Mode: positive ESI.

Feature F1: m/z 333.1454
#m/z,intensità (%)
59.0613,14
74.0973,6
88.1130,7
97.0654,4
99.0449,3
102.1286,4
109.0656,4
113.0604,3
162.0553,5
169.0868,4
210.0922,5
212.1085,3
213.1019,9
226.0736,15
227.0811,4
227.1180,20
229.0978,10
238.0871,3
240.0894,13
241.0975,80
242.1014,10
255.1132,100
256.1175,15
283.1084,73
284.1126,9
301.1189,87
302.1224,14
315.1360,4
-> Ion C17H21N2O5+, likely [M+H]+ of C17H20N2O5; structure open. Estimated probability 0.95. Observed at 106 s.

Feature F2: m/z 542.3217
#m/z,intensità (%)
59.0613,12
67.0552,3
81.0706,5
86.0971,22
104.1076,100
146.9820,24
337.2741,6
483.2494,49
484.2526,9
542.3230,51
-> Assigned ions: 483.2494 C23H41NaO7P+, 146.9820 C2H5NaO4P+, 104.1076 C5H14NO+, 86.0971 C5H12N+, 81.0706 C6H9+. Ion formula C26H50NNaO7P+; adduct and structure open. Likely class: Glycerophospholipids. Estimated probability 0.99. Observed at 198 s.

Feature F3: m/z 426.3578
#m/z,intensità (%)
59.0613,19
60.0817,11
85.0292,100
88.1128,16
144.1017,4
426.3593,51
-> Main product ions: 88.1128 C5H14N+, 85.0292 C4H5O2+. Level 3: CAR 18:1 | C25H47NO4 | [M+H]+. Observed at 240 s.

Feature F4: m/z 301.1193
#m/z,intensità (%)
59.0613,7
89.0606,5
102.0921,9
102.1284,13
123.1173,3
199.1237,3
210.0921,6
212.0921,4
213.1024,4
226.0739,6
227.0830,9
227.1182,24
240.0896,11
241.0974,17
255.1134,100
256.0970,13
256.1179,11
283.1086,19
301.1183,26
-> Fragment formulas: 283.1086 C16H15N2O3+, 255.1134 C15H15N2O2+, 227.1182 C14H15N2O+. Ion formula C16H17N2O4+; adduct and structure open. Estimated probability 1.00. Co-elutes with F1, which gives this ion as a fragment: possibly formed in the source. Observed at 104 s.

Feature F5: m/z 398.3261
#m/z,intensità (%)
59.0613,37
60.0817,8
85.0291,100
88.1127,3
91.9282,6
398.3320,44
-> Peaks explained: 85.0291 C4H5O2+, 60.0817 C3H10N+. Ion formula C23H44NO4+; adduct and structure open. Likely class: Fatty Acyls. Estimated probability 1.00. Observed at 188 s.

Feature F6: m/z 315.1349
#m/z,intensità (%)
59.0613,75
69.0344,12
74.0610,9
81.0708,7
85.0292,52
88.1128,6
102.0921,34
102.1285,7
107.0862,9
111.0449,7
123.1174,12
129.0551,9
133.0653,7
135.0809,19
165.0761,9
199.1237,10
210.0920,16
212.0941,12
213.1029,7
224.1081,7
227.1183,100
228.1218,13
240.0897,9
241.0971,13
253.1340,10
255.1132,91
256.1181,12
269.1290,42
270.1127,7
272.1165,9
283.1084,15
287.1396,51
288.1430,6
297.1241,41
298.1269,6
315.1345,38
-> Assigned ions: 255.1132 C15H15N2O2+, 227.1183 C14H15N2O+, 59.0613 C2H7N2+. Ion formula C17H19N2O4+; adduct and structure open. Estimated probability 0.99. Observed at 109 s.

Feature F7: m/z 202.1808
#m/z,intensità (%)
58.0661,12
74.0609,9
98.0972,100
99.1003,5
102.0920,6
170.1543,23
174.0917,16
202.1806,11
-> Assigned ions: 170.1543 C10H20NO+, 98.0972 C6H12N+. Ion C11H24NO2+, likely [M+H]+ of C11H23NO2; structure open. Estimated probability 0.97. Observed at 104 s.

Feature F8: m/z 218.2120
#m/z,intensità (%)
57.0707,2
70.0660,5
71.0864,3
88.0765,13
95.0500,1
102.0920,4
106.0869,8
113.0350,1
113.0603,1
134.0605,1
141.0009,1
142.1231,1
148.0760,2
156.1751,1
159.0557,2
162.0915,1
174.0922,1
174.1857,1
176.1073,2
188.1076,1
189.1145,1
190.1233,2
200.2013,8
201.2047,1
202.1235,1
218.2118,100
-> Ion C12H28NO2+, likely [M+H]+ of C12H27NO2; structure open. Likely class: Organonitrogen compounds. Estimated probability 0.90. Observed at 111 s.
Ranked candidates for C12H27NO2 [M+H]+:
2-[2-hydroxyethyl(octyl)amino]ethanol, CCCCCCCCN(CCO)CCO, p=44%
something else, p=56%

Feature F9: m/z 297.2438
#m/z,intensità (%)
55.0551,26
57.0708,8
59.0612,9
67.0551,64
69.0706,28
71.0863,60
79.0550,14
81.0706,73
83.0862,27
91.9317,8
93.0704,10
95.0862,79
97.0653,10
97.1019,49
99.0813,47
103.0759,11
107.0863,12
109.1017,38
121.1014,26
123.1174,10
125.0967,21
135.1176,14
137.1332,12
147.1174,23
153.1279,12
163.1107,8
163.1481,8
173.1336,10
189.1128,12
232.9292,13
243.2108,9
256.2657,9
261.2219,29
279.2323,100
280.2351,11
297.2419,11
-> Peaks explained: 279.2323 C18H31O2+, 95.0862 C7H11+. Ion formula C18H33O3+; adduct and structure open. Estimated probability 1.00. Observed at 158 s.

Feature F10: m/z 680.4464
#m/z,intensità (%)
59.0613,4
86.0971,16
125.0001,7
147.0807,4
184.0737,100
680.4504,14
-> Main product ions: 184.0737 C5H15NO4P+, 125.0001 C2H6O4P+, 86.0971 C5H12N+. Ion formula C34H67NO10P+; adduct and structure open. Likely class: Glycerophospholipids. Estimated probability 0.99. Observed at 293 s.

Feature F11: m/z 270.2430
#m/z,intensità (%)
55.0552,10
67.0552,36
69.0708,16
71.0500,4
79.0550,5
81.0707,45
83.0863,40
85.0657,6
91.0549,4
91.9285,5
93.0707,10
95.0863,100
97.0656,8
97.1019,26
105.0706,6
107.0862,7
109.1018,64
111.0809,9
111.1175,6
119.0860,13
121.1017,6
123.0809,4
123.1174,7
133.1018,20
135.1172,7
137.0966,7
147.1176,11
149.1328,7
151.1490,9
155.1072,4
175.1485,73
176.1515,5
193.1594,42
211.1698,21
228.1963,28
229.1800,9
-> Ion formula C16H32NO2+; adduct and structure open. Estimated probability 0.90. Observed at 337 s.

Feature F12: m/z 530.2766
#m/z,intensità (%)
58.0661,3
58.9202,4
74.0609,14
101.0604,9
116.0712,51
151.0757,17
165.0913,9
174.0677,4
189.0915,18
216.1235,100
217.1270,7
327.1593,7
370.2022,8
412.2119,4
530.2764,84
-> Fragment formulas: 216.1235 C10H18NO4+, 116.0712 C5H10NO2+. Ion C29H40NO8+, likely [M]+ of C29H40NO8; structure open. Likely class: Isoquinolines and derivatives. Estimated probability 0.94. Observed at 100 s.

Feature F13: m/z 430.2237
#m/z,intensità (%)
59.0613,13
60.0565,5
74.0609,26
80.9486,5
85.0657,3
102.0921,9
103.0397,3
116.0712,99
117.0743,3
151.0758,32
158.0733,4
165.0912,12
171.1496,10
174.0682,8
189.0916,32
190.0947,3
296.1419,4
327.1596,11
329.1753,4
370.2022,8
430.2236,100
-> Ion formula C24H32NO6+; adduct and structure open. Likely class: Isoquinolines and derivatives. Estimated probability 1.00. Observed at 99 s.
Ranked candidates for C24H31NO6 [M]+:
COc1ccc(CC2c3cc(OC)c(OC)cc3CC[N+]2(C)CCC(=O)[O-])cc1OC, p=51%
something else, p=49%

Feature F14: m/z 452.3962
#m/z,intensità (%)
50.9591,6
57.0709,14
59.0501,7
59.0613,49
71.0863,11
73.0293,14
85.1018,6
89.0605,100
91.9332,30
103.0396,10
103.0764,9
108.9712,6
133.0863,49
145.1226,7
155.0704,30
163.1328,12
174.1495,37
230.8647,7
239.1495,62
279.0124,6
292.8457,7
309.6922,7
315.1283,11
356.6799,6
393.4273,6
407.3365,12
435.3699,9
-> Main product ions: 239.1495 C10H23O6+, 174.1495 C9H20NO2+, 155.0704 C8H11O3+. Ion formula C24H54NO6+; adduct and structure open. Likely class: Organooxygen compounds. Estimated probability 0.96. Observed at 303 s.

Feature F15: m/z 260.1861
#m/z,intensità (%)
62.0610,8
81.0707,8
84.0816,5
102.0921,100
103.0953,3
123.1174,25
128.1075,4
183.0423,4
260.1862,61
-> Main product ions: 123.1174 C9H15+, 102.0921 C5H12NO+, 81.0707 C6H9+, 62.0610 C2H8NO+. Ion formula C13H26NO4+; adduct and structure open. Estimated probability 0.96. Observed at 102 s.

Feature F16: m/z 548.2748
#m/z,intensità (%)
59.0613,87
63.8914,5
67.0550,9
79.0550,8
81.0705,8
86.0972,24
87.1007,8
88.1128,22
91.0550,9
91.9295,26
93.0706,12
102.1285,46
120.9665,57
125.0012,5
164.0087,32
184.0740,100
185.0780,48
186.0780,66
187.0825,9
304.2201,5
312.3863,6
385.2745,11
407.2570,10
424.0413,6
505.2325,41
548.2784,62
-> Fragments: 186.0780 C8H12NO4+, 102.1285 C6H16N+. Ion formula C27H44NNaO7P+; adduct and structure open. Likely class: Glycerophospholipids. Estimated probability 0.94. Observed at 180 s.

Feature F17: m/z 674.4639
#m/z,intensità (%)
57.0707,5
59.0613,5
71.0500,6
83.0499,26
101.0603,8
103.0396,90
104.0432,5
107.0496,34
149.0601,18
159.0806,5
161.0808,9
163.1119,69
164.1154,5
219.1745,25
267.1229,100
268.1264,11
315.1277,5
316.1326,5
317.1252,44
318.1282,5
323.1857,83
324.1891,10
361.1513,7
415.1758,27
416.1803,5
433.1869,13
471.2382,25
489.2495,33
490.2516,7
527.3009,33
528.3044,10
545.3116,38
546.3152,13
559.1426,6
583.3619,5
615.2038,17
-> Assigned ions: 545.3116 C31H45O8+, 323.1857 C18H27O5+, 317.1252 C14H21O8+, 267.1229 C14H19O5+, 163.1119 C11H15O+, 103.0396 C4H7O3+. Ion C39H64NO8+, likely [M+NH4]+ of C39H60O8; structure open. Estimated probability 0.94. Observed at 257 s.
Ranked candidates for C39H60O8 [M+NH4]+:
CC(C)(C)c1cc(CCC(=O)OCC(CO)(CO)COC(=O)CCc2cc(C(C)(C)C)c(O)c(C(C)(C)C)c2)cc(C(C)(C)C)c1O, p=48%
something else, p=52%

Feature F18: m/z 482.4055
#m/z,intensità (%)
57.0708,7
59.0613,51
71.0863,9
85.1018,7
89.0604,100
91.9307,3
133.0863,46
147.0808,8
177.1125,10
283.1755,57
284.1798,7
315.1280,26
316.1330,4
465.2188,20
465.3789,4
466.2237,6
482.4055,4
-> Ion C25H56NO7+, likely [M+NH4]+ of C25H52O7; structure open. Likely class: Organooxygen compounds. Estimated probability 0.90. Observed at 258 s.
Ranked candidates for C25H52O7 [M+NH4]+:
CCCCCCCCCCCCCOCCOCCOCCOCCOCCOCCO, p=50%
something else, p=50%

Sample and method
Sample origin: Homo sapiens
MS platform: Q-Exactive
Preparation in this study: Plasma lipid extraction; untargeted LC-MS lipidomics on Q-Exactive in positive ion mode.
Material: plasma
Clinical group: early-stage lung cancer
Method: positive mode LC-MS, Q-Exactive
Title: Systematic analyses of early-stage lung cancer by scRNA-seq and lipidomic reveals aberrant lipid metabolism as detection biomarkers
